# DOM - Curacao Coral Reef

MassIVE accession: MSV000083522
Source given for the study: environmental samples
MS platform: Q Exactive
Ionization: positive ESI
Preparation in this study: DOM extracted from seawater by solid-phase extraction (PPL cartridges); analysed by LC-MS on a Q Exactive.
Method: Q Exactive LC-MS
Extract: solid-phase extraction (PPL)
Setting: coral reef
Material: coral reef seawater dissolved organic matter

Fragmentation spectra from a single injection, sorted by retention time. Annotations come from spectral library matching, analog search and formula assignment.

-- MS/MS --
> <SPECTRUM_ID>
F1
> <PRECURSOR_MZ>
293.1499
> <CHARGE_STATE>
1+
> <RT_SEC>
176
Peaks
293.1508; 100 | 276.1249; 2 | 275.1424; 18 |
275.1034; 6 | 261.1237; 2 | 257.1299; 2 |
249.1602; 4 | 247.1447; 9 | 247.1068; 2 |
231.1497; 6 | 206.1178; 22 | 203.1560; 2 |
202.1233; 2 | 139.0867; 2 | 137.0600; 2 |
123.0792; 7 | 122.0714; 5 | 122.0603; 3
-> Assigned ions: 249.1602 C14H21N2O2+, 247.1447 C14H19N2O2+, 231.1497 C14H19N2O+, 206.1178 C12H16NO2+, 139.0867 C7H11N2O+, 122.0603 C7H8NO+. Composition C15H21N2O4+; not identified further.

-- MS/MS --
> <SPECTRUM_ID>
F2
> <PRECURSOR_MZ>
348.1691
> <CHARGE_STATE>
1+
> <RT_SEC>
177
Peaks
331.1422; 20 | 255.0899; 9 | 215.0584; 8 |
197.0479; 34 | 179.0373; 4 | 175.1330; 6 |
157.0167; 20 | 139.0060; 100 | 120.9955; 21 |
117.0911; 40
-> Ion C12H30NO8S+, likely [M+NH4]+ of C12H26O8S; structure open.
Candidates for C12H26O8S [M+NH4]+, with the chance of each: CC(O)COC(C)COC(C)COCC(O)CS(=O)(=O)O (in silico), p=5% | CC(CO)OCC(C)OCC(C)OCC(O)CS(=O)(=O)O (in silico), p=5% | other, p=90%

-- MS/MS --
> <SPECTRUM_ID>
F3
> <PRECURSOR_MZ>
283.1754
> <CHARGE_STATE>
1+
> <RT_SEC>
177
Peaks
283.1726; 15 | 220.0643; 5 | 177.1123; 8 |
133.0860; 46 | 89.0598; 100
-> Main product ions: 177.1123 C8H17O4+, 133.0860 C6H13O3+, 89.0598 C4H9O2+. C12H26O7, seen as [M+H]+. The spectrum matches Hexaethylene glycol, OCCOCCOCCOCCOCCOCCO (MSI level 2). Class: Organooxygen compounds.

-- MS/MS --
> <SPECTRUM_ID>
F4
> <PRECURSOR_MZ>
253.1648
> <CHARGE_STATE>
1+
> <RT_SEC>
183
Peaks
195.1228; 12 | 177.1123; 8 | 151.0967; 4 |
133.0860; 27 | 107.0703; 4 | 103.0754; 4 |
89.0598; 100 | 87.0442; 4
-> Level 3: related to the [M+H]+ ion of Tetraethyleneglycol monobutyl ether, CCCCOCCOCCOCCOCCO, with +O -CH2 (+1.9793 Da). That gives C11H24O6 ([M+H]+). The formula is firmer than the structure.

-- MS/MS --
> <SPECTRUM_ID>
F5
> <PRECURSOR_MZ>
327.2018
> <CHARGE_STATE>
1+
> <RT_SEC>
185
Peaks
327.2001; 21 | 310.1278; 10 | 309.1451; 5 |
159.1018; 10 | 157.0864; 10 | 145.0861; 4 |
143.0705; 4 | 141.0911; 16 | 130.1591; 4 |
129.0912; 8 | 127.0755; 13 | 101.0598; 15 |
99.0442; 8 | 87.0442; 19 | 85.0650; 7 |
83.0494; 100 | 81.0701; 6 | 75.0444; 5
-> Main product ions: 157.0864 C8H13O3+, 141.0911 C8H13O2+, 127.0755 C7H11O2+, 101.0598 C5H9O2+, 87.0442 C4H7O2+, 83.0494 C5H7O+. Ion C14H31O8+, likely [M+H]+ of C14H30O8; structure open.
Candidates for C14H30O8 [M+H]+, with the chance of each: CC(O)COCC(COCCO)(COCCO)COCCO, p=18% | OCCOCCC(COCCO)(COCCO)COCCO, p=5% | other, p=77%

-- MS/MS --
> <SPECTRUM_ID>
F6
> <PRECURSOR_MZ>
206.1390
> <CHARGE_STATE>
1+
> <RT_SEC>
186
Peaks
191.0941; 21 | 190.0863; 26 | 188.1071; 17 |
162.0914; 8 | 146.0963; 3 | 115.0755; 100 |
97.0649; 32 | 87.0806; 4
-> Composition C9H20NO4+; not identified further. Another ion of the same compound would help confirm this.

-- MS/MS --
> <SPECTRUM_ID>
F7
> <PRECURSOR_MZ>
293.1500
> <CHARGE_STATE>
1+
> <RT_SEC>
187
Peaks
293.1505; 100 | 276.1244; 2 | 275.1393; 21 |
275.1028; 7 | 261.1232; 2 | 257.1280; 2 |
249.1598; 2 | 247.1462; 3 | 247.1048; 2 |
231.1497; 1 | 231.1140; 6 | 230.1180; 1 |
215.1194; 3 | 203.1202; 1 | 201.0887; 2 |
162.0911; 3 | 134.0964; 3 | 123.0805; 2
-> Composition C15H21N2O4+; not identified further.

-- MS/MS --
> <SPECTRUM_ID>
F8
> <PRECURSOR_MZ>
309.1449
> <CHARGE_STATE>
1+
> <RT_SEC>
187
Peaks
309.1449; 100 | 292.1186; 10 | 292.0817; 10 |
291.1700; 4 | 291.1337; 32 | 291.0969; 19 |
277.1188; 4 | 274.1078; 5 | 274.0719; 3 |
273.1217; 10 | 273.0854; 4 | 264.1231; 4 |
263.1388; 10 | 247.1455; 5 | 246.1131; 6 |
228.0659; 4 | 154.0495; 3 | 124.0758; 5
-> Fragments: 292.1186 C15H18NO5+, 291.1337 C15H19N2O4+, 263.1388 C14H19N2O3+, 246.1131 C14H16NO3+. Composition C15H21N2O5+; not identified further.
